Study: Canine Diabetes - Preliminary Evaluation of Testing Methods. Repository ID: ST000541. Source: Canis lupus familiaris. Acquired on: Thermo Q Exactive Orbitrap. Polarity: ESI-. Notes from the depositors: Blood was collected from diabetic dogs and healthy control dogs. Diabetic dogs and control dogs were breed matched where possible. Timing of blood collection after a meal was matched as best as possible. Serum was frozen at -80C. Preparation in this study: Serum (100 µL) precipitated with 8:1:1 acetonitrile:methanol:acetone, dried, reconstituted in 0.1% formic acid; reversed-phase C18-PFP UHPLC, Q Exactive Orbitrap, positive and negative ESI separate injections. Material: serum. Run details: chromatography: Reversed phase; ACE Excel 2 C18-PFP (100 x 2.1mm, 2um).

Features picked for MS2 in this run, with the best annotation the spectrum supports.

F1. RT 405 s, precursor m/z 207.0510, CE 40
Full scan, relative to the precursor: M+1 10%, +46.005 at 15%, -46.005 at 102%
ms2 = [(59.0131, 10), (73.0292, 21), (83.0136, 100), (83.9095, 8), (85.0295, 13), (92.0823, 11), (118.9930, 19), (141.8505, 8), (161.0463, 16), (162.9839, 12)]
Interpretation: Ion formula C7H11O7-; adduct and structure open.
Peak formulas, by exact mass: 161.0463: C6H9O5- (CH2O2 lost); 85.0295: C4H5O2- (C3H6O5 lost); 83.0136: C4H3O2- (C3H8O5 lost); 73.0292: C3H5O2- (C4H6O5 lost); 59.0131: C2H3O2- (C5H8O5 lost)

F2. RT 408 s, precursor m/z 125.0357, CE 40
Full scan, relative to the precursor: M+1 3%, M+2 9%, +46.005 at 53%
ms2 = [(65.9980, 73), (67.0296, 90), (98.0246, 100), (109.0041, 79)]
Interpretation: C5H5N2O2-; most likely C5H6N2O2 as [M-H]-. No structure assigned.
Candidates for C5H6N2O2 [M-H]-, with the chance of each: 4-hydroxy-1-methylpyrazole-5-carbaldehyde, Cn1ncc(O)c1C=O 9%; 6-hydroxy-4-methyl-4H-pyridazin-3-one, CC1C=C(O)N=NC1=O 3%; something else 88%
Peak formulas, by exact mass: 109.0041: C4HN2O2- (CH4 lost); 98.0246: C4H4NO2- (HCN lost); 67.0296: C3H3N2- (C2H2O2 lost); 65.9980: C3NO- (C2H5NO lost)

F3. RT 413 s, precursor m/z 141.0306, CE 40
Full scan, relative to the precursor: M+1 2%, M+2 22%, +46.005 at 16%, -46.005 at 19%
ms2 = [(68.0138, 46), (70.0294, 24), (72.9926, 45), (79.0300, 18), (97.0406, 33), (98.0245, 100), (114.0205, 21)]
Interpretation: Ion formula C5H5N2O3-; adduct and structure open.
Peak formulas, by exact mass: 114.0205: C4H4NO3- (HCN lost); 98.0245: C4H4NO2- (HNCO lost); 97.0406: C4H5N2O- (CO2 lost); 79.0300: C4H3N2- (CH2O3 lost); 72.9926: C2HO3- (C3H4N2 lost); 70.0294: C3H4NO- (C2HNO2 lost); 68.0138: C3H2NO- (C2H3NO2 lost)

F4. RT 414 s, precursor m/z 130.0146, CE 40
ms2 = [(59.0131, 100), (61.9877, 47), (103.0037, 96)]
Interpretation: Ion formula C4H4NO4-; adduct and structure open.
Peak formulas, by exact mass: 103.0037: C3H3O4- (HCN lost); 59.0131: C2H3O2- (C2HNO2 lost)

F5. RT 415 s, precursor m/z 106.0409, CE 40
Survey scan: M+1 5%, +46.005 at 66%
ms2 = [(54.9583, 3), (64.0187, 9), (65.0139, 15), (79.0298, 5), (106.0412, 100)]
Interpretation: C5H4N3-; most likely C5H5N3 as [M-H]-. No structure assigned.
Peak formulas, by exact mass: 106.0412: precursor; 79.0298: C4H3N2- (HCN lost); 65.0139: C3HN2- (C2H3N lost); 64.0187: C4H2N- (CH2N2 lost)
